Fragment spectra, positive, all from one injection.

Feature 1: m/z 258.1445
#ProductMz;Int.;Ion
69.0701;23;
80.9478;30;
84.0446;19;
84.9601;30;
85.0398;32;
86.0965;208;C5H12N+ (C6H8N2O4 lost)
87.0554;140;C3H7N2O+ (C8H13NO3 lost)
88.0393;28;
89.0599;22;
99.0555;46;C4H7N2O+ (C7H13NO3 lost)
104.1069;42;C5H14NO+ (C6H6N2O3 lost)
110.0232;34;
116.0706;32;
132.1012;22;
144.1017;26;
166.0866;162;C9H12NO2+ (C2H8N2O2 lost)
184.1448;28;
187.1069;33;
199.1078;999;C9H15N2O3+ (C2H5NO lost)
200.1111;31;
212.0921;150;C10H14NO4+ (CH6N2 lost)
212.1397;231;C10H18N3O2+ (CH2O2 lost)
216.9493;32;
229.1183;30;
235.7500;20;
241.1187;90;C11H17N2O4+ (NH3 lost)
258.1421;35;C11H20N3O4+ precursor
Interpretation: Likely formula C11H19N3O4 ([M+H]+, ion C11H20N3O4+). Class: Carboxylic acids and derivatives. Estimated probability 0.86. It comes off at 64 s.

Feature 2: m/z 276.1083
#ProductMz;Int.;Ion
62.0490;17;
72.0811;21;
84.0444;32;
86.0600;74;C4H8NO+ (C8H6N4O2 lost)
86.0964;90;
87.0998;24;
95.0491;35;
102.0550;345;C4H8NO2+ (C8H6N4O lost)
103.0585;33;
113.0232;81;C5H5O3+ (C7H9N5 lost)
114.0551;22;
120.0159;20;
120.0811;37;
123.0439;153;C7H7O2+ (C5H7N5O lost)
136.0618;999;C5H6N5+ (C7H8O3 lost)
141.0543;39;
144.0805;28;
146.0697;21;
159.0922;22;
162.0761;245;
212.9461;22;
230.8805;30;
255.9606;25;
258.0982;22;
276.1086;887;C12H14N5O3+ precursor
Interpretation: Likely formula C12H13N5O3 ([M+H]+, ion C12H14N5O3+). Estimated probability 0.91. It comes off at 66 s.
Structure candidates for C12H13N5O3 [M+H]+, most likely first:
0.41 C#CC1(CO)OC(n2cnc3c(N)ncnc32)CC1O
0.16 5-(6-aminopurin-9-yl)-2-(2H-oxet-2-yl)oxolan-3-ol, Nc1ncnc2c1ncn2C1CC(O)C(C2C=CO2)O1
0.06 Nc1ncnc2c1ncn2C1C(=O)C(O)C2(CO)CC12
0.37 not listed

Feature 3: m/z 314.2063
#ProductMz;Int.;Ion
56.0501;21;
70.0654;664;C4H8N+
72.0810;240;C4H10N+
74.0604;25;
77.0824;19;
80.9477;25;
111.1043;19;
116.0706;104;C5H10NO2+ (C10H18N2O2 lost)
149.0600;194;C9H9O2+ (C6H19N3O2 lost)
169.1331;134;C9H17N2O+ (C6H11NO3 lost)
171.1491;35;
197.1283;151;C10H17N2O2+ (C5H11NO2 lost)
215.1391;999;C10H19N2O3+ (C5H9NO lost)
216.1417;23;
249.1225;85;
250.9021;22;
302.6765;22;
305.1377;24;
314.2075;124;C15H28N3O4+ precursor
Interpretation: Likely formula C15H27N3O4 ([M+H]+, ion C15H28N3O4+). Estimated probability 0.96. It comes off at 68 s.
Structure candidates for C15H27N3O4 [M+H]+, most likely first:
0.22 Val-Pro-Val, CC(C)C(N)C(=O)N1CCCC1C(=O)NC(C(=O)O)C(C)C
0.08 Pro-Val-Val, CC(C)C(NC(=O)C(NC(=O)C1CCCN1)C(C)C)C(=O)O
0.06 Val-Val-Pro, CC(C)C(N)C(=O)NC(C(=O)N1CCCC1C(=O)O)C(C)C
0.64 not listed

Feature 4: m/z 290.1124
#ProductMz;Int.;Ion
52.9489;29;
74.0970;36;
84.0447;42;C4H6NO+
84.9597;81;
132.0443;266;C8H6NO+ (C6H10N2O3 lost)
145.0769;57;C9H9N2+ (C5H7NO4 lost)
146.0600;714;C9H8NO+ (C5H8N2O3 lost)
158.0600;999;C10H8NO+ (C4H8N2O3 lost)
159.0636;39;
173.0715;37;
174.0552;63;C10H8NO2+ (C4H8N2O2 lost)
175.0866;394;C10H11N2O+ (C4H5NO3 lost)
192.9113;83;
199.0869;63;C12H11N2O+ (C2H5NO3 lost)
202.0502;174;C11H8NO3+ (C3H8N2O lost)
219.0765;220;C11H11N2O3+ (C3H5NO lost)
220.9053;53;
226.0984;68;C13H12N3O+ (CH2O2 + H2O lost)
244.1079;47;C13H14N3O2+ (CH2O2 lost)
246.1240;69;C13H16N3O2+ (CO2 lost)
248.9015;82;
253.2473;36;
255.0768;53;C14H11N2O3+ (H2O + NH3 lost)
263.1249;42;
266.9099;70;
272.1028;266;C14H14N3O3+ (H2O lost)
Interpretation: The ion is C14H16N3O4+. Estimated probability 0.99. It comes off at 70 s.

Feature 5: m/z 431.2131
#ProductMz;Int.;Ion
70.0654;744;C4H8N+
86.0965;82;C5H12N+
87.0441;34;
87.0554;28;
89.0598;33;
133.0859;42;C6H13O3+
152.9499;16;
157.0753;17;
173.1285;196;C8H17N2O2+
201.1232;32;
203.1018;39;
231.0974;999;C9H15N2O5+
232.1010;20;
255.0533;21;
358.0703;17;
Interpretation: Likely formula C18H30N4O8 ([M+H]+, ion C18H31N4O8+). Estimated probability 0.98. It comes off at 70 s.

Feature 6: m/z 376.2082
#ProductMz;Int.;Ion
72.0810;152;C4H10N+
74.0603;135;C3H8NO+
84.0445;99;C4H6NO+
86.0965;999;C5H12N+
87.0999;30;
101.0710;64;C4H9N2O+
102.0550;103;C4H8NO2+
116.0703;193;C5H10NO2+
128.0709;86;C6H10NO2+
130.0499;97;C5H8NO3+
132.1022;25;
134.0808;69;C5H12NO3+
142.1228;154;C8H16NO+
143.1182;29;
144.0656;103;C6H10NO3+
148.0603;126;C5H10NO4+
152.1068;35;
162.0761;694;C6H12NO4+
163.0792;27;
183.1125;37;
187.1441;677;C9H19N2O2+ (C7H11NO5 lost)
200.1840;28;
201.1232;356;C9H17N2O3+ (C7H13NO4 lost)
215.1393;306;C10H19N2O3+ (C6H11NO4 lost)
229.1181;26;
243.1344;85;C11H19N2O4+ (C5H11NO3 lost)
245.1141;64;C10H17N2O5+ (C6H13NO2 lost)
263.1235;248;C10H19N2O6+ (C6H11NO lost)
Interpretation: Likely formula C16H29N3O7 ([M+H]+, ion C16H30N3O7+). Class: Polypeptides. Estimated probability 0.99. It comes off at 83 s.

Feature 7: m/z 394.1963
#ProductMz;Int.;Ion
72.0810;442;C4H10N+
74.0602;29;
80.9479;31;
86.0967;47;C5H12N+
86.8779;26;
88.0393;35;
119.8938;26;
120.0808;999;C8H10N+
121.0841;24;
148.0607;122;C5H10NO4+
149.0233;59;C8H5O3+
180.1022;38;
219.1494;497;C13H19N2O+ (C6H9NO5 lost)
247.1441;145;C14H19N2O2+ (C5H9NO4 lost)
295.1282;46;C14H19N2O5+ (C5H9NO lost)
315.3532;26;
Interpretation: Likely formula C19H27N3O6 ([M+H]+, ion C19H28N3O6+). Estimated probability 0.97. It comes off at 83 s.
Structure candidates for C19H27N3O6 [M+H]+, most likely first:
0.23 Phe-Val-Glu, CC(C)C(NC(=O)C(N)Cc1ccccc1)C(=O)NC(CCC(=O)O)C(=O)O
0.05 Val-Phe-Glu, CC(C)C(N)C(=O)NC(Cc1ccccc1)C(=O)NC(CCC(=O)O)C(=O)O
0.72 not listed

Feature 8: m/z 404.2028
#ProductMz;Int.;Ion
72.0810;221;C4H10N+
84.0445;108;C4H6NO+
86.0965;999;C5H12N+
102.0550;56;C4H8NO2+
116.0707;36;
131.1184;35;
144.0658;258;C6H10NO3+
162.0761;368;C6H12NO4+
215.1392;278;C10H19N2O3+ (C7H11NO5 lost)
225.1632;31;
243.1339;205;C11H19N2O4+ (C6H11NO4 lost)
255.0971;59;C11H15N2O5+ (C6H15NO3 lost)
273.1081;180;C11H17N2O6+ (C6H13NO2 lost)
273.3035;29;
274.2611;31;
Interpretation: Likely formula C17H29N3O8 ([M+H]+, ion C17H30N3O8+). Estimated probability 0.99. It comes off at 83 s.

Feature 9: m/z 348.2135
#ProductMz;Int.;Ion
56.0500;39;
58.0658;12;
70.0652;10;
72.0811;66;C4H10N+
74.0602;103;C3H8NO+
84.0444;19;
86.0964;290;C5H12N+
87.0997;30;
101.0709;154;C4H9N2O+
116.0704;84;C5H10NO2+
134.0811;267;C5H12NO3+
142.1228;58;C8H16NO+
143.1180;36;
157.1336;13;
162.0764;48;C6H12NO4+ (C9H18N2O2 lost)
163.0789;19;
185.1650;60;C10H21N2O+ (C5H9NO5 lost)
187.1440;999;C9H19N2O2+ (C6H11NO4 lost)
188.1472;55;
199.1438;13;
213.1596;50;C11H21N2O2+ (C4H9NO4 lost)
215.1390;172;C10H19N2O3+ (C5H11NO3 lost)
229.1546;40;C11H21N2O3+ (C4H9NO3 lost)
269.1027;10;
330.2033;47;C15H28N3O5+ (H2O lost)
Interpretation: Likely formula C15H29N3O6 ([M+H]+, ion C15H30N3O6+). Estimated probability 0.99. It comes off at 85 s.

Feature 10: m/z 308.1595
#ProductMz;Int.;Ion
70.0654;19;
80.9481;14;
84.0445;60;C4H6NO+
86.0966;18;
87.0441;12;
101.0710;11;
115.0865;126;C5H11N2O+ (C10H11NO3 lost)
120.0807;999;C8H10N+ (C7H12N2O4 lost)
121.0838;15;
131.0491;21;
143.0820;72;C6H11N2O2+ (C9H11NO2 lost)
144.0654;290;C6H10NO3+ (C9H12N2O lost)
161.0921;381;C6H13N2O3+ (C9H9NO lost)
165.1020;20;
166.0862;126;C9H12NO2+ (C6H10N2O2 lost)
191.1179;132;C11H15N2O+ (C4H7NO3 lost)
219.1131;25;
237.1239;14;
291.1335;50;C15H19N2O4+ (NH3 lost)
308.1602;66;C15H22N3O4+ precursor
Interpretation: Likely formula C15H21N3O4 ([M+H]+, ion C15H22N3O4+). Estimated probability 0.98. It comes off at 88 s.

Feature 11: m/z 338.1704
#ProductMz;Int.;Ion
60.0453;43;C2H6NO+
72.0813;67;C4H10N+
74.0606;211;C3H8NO+
82.9453;34;
95.0606;145;C5H7N2+
101.0713;45;C4H9N2O+
110.0714;336;C5H8N3+
116.0711;131;C5H10NO2+
120.0808;999;C8H10N+
121.0843;71;
129.1025;58;C6H13N2O+
134.0810;318;C5H12NO3+
136.0754;558;C8H10NO+
145.0972;409;C6H13N2O2+ (C10H11NO3 lost)
166.0867;171;C9H12NO2+ (C7H12N2O3 lost)
173.0922;905;C7H13N2O3+ (C9H11NO2 lost)
174.0969;34;
176.1075;138;C11H14NO+ (C5H10N2O4 lost)
191.1024;80;C7H15N2O4+ (C9H9NO lost)
220.1534;34;
221.0933;59;C11H13N2O3+ (C5H11NO2 lost)
221.1293;136;C12H17N2O2+ (C4H7NO3 lost)
249.1244;57;C13H17N2O3+ (C3H7NO2 lost)
294.0640;75;
320.1592;257;C16H22N3O4+ (H2O lost)
338.1695;124;C16H24N3O5+ precursor
Interpretation: Likely formula C16H23N3O5 ([M+H]+, ion C16H24N3O5+). Estimated probability 0.96. It comes off at 90 s.
Structure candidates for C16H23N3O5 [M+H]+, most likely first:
0.15 Phe-Thr-Ala, CC(NC(=O)C(NC(=O)C(N)Cc1ccccc1)C(C)O)C(=O)O
0.06 Thr-Phe-Ala, CC(NC(=O)C(Cc1ccccc1)NC(=O)C(N)C(C)O)C(=O)O
0.79 not listed

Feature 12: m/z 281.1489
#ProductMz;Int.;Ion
56.0499;30;
70.0654;27;
74.0602;57;C3H8NO+
84.0809;42;C5H10N+ (C9H11NO4 lost)
87.0441;24;
116.0706;225;C5H10NO2+ (C9H11NO2 lost)
120.0808;999;C8H10N+ (C6H11NO4 lost)
121.0841;29;
134.0811;406;C5H12NO3+ (C9H9NO lost)
144.0655;80;C6H10NO3+ (C8H11NO lost)
165.0545;59;C9H9O3+ (C5H12N2O lost)
166.0580;16;
263.1391;52;C14H19N2O3+ (H2O lost)
281.1495;30;C14H21N2O4+ precursor
Interpretation: Likely formula C14H20N2O4 ([M+H]+, ion C14H21N2O4+). Class: Carboxylic acids and derivatives. Estimated probability 1.00. It comes off at 94 s.
Structure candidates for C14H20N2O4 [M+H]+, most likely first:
0.21 COC(=O)C(NC(=O)C(N)Cc1ccccc1)C(C)O (in silico)
0.79 not listed

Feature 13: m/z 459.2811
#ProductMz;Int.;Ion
55.0548;14;
70.0654;132;C4H8N+
72.0810;999;C4H10N+
73.0286;41;C3H5O2+
73.0842;18;
86.0965;705;C5H12N+
89.0598;113;C4H9O2+
130.0500;13;
130.0869;12;
133.0856;65;C6H13O3+
146.8375;12;
148.0605;413;C5H10NO4+
179.0334;44;C9H7O4+
185.1648;793;C10H21N2O+
186.1678;18;
212.1021;12;
213.1597;694;C11H21N2O2+
214.1642;25;
229.1188;17;
229.1548;61;C11H21N2O3+
230.0773;13;
247.1286;746;C10H19N2O5+
248.1328;44;
259.1282;16;
262.9186;12;
275.1965;12;
312.2275;91;C16H30N3O3+ (C5H9NO4 lost)
459.2781;20;C21H39N4O7+ precursor
Interpretation: Likely formula C21H38N4O7 ([M+H]+, ion C21H39N4O7+). Class: Polypeptides. Estimated probability 0.99. It comes off at 95 s.

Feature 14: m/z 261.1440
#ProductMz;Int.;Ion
69.0702;68;C5H9+ (C6H12N2O5 lost)
86.0965;999;C5H12N+ (C6H9NO5 lost)
87.0997;31;
88.0393;264;C3H6NO2+ (C8H15NO3 lost)
98.0237;23;C4H4NO2+ (C7H17NO3 lost)
102.0550;22;C4H8NO2+ (C7H13NO3 lost)
110.0238;59;C5H4NO2+ (C6H17NO3 lost)
113.1074;37;C6H13N2+ (C5H8O5 lost)
115.0505;21;C4H7N2O2+ (C7H14O3 lost)
132.1020;64;C6H14NO2+ (C5H7NO3 lost)
138.0912;28;
141.1022;222;C7H13N2O+ (C4H8O4 lost)
146.1175;754;C7H16NO2+ (C4H5NO3 lost)
147.1211;32;
148.0968;55;
155.1179;27;C8H15N2O+ (C3H6O4 lost)
156.1020;53;C8H14NO2+ (C3H7NO3 lost)
166.0862;236;C9H12NO2+ (C2H9NO3 lost)
169.0975;21;C8H13N2O2+ (C3H8O3 lost)
183.1129;129;C9H15N2O2+ (C2H6O3 lost)
184.0968;46;C9H14NO3+ (C2H7NO2 lost)
196.1331;36;
201.1233;765;C9H17N2O3+ (C2H4O2 lost)
202.1264;43;
226.1074;148;C11H16NO4+ (H2O + NH3 lost)
229.1179;45;C10H17N2O4+ (CH4O lost)
243.1336;52;C11H19N2O4+ (H2O lost)
261.1470;74;C11H21N2O5+ precursor
Interpretation: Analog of aspartylleucine (CC(C)CC(NC(=O)C(N)CC(=O)O)C(=O)O); mass difference +14.0157, +CH2. So [M+H]+ of C11H20N2O5. Suggests one more CH2 (methylated form or homolog). The link is tentative. It comes off at 98 s.

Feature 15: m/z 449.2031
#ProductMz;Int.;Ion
70.0654;864;C4H8N+
86.0965;18;
120.0808;209;C8H10N+
191.1177;122;C11H15N2O+
219.1130;26;
231.0975;999;C9H15N2O5+
232.1007;35;
Interpretation: Likely formula C21H28N4O7 ([M+H]+, ion C21H29N4O7+). Estimated probability 1.00. It comes off at 99 s.
Structure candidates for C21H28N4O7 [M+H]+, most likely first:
0.12 CC(N)C(=O)NC(Cc1ccccc1)C(=O)N1CCCC1C(=O)NC(CC(=O)O)C(=O)O (in silico)
0.03 CC(NC(=O)C(N)Cc1ccccc1)C(=O)N1CCCC1C(=O)NC(CC(=O)O)C(=O)O (in silico)
0.85 not listed

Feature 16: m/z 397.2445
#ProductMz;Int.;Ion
70.0654;555;C4H8N+
86.0965;80;C5H12N+
116.0705;180;C5H10NO2+
120.0809;64;C8H10N+
134.0813;23;
141.1022;70;C7H13N2O+
157.1336;28;
162.0761;23;
169.0973;51;C8H13N2O2+
185.1283;26;
207.1128;36;
213.1233;999;C10H17N2O3+ (C9H16N2O2 lost)
214.1265;39;
229.1543;31;
Interpretation: Likely formula C19H32N4O5 ([M+H]+, ion C19H33N4O5+). Class: Polypeptides. Estimated probability 0.98. It comes off at 100 s.
Structure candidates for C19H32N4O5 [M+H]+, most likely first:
0.09 CC(C)CC(NC(=O)C(C)N)C(=O)N1CCCC1C(=O)N1CCCC1C(=O)O (in silico)
0.07 CCC(C)C(NC(=O)C(C)N)C(=O)N1CCCC1C(=O)N1CCCC1C(=O)O (in silico)
0.03 CC(C)CC(N)C(=O)NC(C)C(=O)N1CCCC1C(=O)N1CCCC1C(=O)O (in silico)
0.81 not listed

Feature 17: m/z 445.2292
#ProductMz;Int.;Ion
50.0082;22;
59.9596;23;
70.0654;999;C4H8N+
72.0810;52;C4H10N+
75.9853;25;
84.0447;30;
86.0964;529;C5H12N+
136.0756;32;
140.0224;28;
173.1283;283;C8H17N2O2+
185.1296;39;
187.1071;42;C8H15N2O3+
199.1085;35;
201.1239;104;C9H17N2O3+
217.1182;129;C9H17N2O4+
218.1228;24;
235.1442;39;
245.1129;971;C10H17N2O5+
246.1441;26;
249.0310;27;
261.1443;58;C11H21N2O5+ (C8H12N2O3 lost)
362.3300;27;
Interpretation: Likely formula C19H32N4O8 ([M+H]+, ion C19H33N4O8+). Class: Polypeptides. Estimated probability 0.96. It comes off at 102 s.

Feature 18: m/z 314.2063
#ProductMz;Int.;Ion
70.0654;897;C4H8N+
72.0810;12;C4H10N+
82.9448;10;
86.0965;197;C5H12N+
89.0596;156;
98.0600;23;C5H8NO+
104.0706;23;C4H10NO2+
105.0336;13;C7H5O+
124.0753;15;
130.0858;88;
133.0858;90;
149.0596;103;
183.1490;155;C10H19N2O+ (C5H9NO3 lost)
193.8688;12;
200.0112;21;
201.1233;999;C9H17N2O3+ (C6H11NO lost)
202.1267;17;
208.0993;12;
211.1441;144;C11H19N2O2+ (C4H9NO2 lost)
212.0107;15;
214.0730;12;
297.1893;18;
314.2064;145;C15H28N3O4+ precursor
Interpretation: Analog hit: diprotin A | CCC(C)C(N)C(=O)N1CCCC1C(=O)NC(C(=O)O)C(C)CC | [M+H]+ | delta -28.0313 | -C2H4. So [M+H]+ of C15H27N3O4. The link is tentative. It comes off at 104 s.

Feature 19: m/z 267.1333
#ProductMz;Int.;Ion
60.0447;210;C2H6NO+
70.0293;32;
73.0286;73;
87.0556;16;C3H7N2O+ (C10H12O3 lost)
89.0597;73;
120.0807;800;C8H10N+ (C5H9NO4 lost)
121.0653;16;
121.0846;27;
133.0863;15;
144.0808;11;C10H10N+ (C3H9NO4 lost)
154.0843;35;
162.0921;39;C10H12NO+ (C3H7NO3 lost)
163.0762;44;C10H11O2+ (C3H8N2O2 lost)
180.1017;999;C10H14NO2+ (C3H5NO2 lost)
181.1061;47;
207.1128;229;C11H15N2O2+ (C2H4O2 lost)
208.1175;13;
220.0975;12;
220.9067;15;
267.1342;93;C13H19N2O4+ precursor
Interpretation: Level 3: related to the [M+H]+ ion of Ser-phe, NC(CO)C(=O)NC(Cc1ccccc1)C(=O)O, with +CH2 (+14.0157 Da). Likely C13H18N2O4, observed as [M+H]+. Reads as one more CH2 (methylated form or homolog). Treat the relationship as a lead only. It comes off at 105 s.

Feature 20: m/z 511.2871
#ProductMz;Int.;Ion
70.0654;596;C4H8N+
72.8954;24;
84.0811;29;
86.0963;125;C5H12N+
116.0706;168;C5H10NO2+
120.0805;27;
141.0918;28;
169.1333;34;
173.0921;52;C7H13N2O3+
197.1283;116;C10H17N2O2+
200.1384;38;
203.1026;139;C8H15N2O4+
211.1074;46;C10H15N2O3+
213.0785;27;
213.1234;999;C10H17N2O3+
214.1277;108;
228.1345;103;C10H18N3O3+
240.1338;34;
299.1706;46;C13H23N4O4+
Interpretation: Likely formula C23H38N6O7 ([M+H]+, ion C23H39N6O7+). Class: Polypeptides. Estimated probability 0.97. It comes off at 107 s.

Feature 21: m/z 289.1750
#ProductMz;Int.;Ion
69.0702;45;C5H9+
72.0809;71;C4H10N+
83.0604;28;
84.0444;101;C4H6NO+
86.0600;34;
86.0965;760;C5H12N+
87.0440;35;
87.0997;37;
98.0601;114;C5H8NO+ (C8H17NO4 lost)
115.0866;112;C5H11N2O+ (C8H14O4 lost)
116.0706;187;C5H10NO2+ (C8H15NO3 lost)
129.1022;92;C6H13N2O+ (C7H12O4 lost)
132.1018;96;C6H14NO2+ (C7H11NO3 lost)
136.0614;47;C4H10NO4+ (C9H15NO lost)
143.0816;46;C6H11N2O2+ (C7H14O3 lost)
144.0655;267;C6H10NO3+ (C7H15NO2 lost)
146.1175;251;C7H16NO2+ (C6H9NO3 lost)
147.1212;42;
154.1224;57;C9H16NO+ (C4H9NO4 lost)
158.0811;109;C7H12NO3+ (C6H13NO2 lost)
159.0655;46;C7H11O4+ (C6H14N2O lost)
172.1331;157;C9H18NO2+ (C4H7NO3 lost)
176.0917;999;C7H14NO4+ (C6H11NO lost)
177.0954;42;
217.1544;32;
252.1590;100;
253.1631;34;
289.1792;116;C13H25N2O5+ precursor
Interpretation: Likely formula C13H24N2O5 ([M+H]+, ion C13H25N2O5+). Estimated probability 0.94. It comes off at 107 s.

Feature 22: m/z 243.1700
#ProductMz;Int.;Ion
70.0654;999;C4H8N+ (C8H15NO3 lost)
71.0687;18;
86.0965;187;C5H12N+ (C7H11NO3 lost)
130.0862;655;C6H12NO2+ (C6H11NO lost)
131.0896;21;
146.1175;59;C7H16NO2+ (C5H7NO lost)
183.1492;17;
243.1701;227;C12H23N2O3+ precursor
Interpretation: Likely formula C12H22N2O3 ([M+H]+, ion C12H23N2O3+). Class: Carboxylic acids and derivatives. Estimated probability 0.94. It comes off at 108 s.

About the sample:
Source given for the study: environmental samples
Mass spectrometer: Q Exactive
Preparation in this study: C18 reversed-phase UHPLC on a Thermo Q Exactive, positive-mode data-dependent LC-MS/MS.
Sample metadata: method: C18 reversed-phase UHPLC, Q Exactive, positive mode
Dataset: EMP 500 Metabolomics
Repository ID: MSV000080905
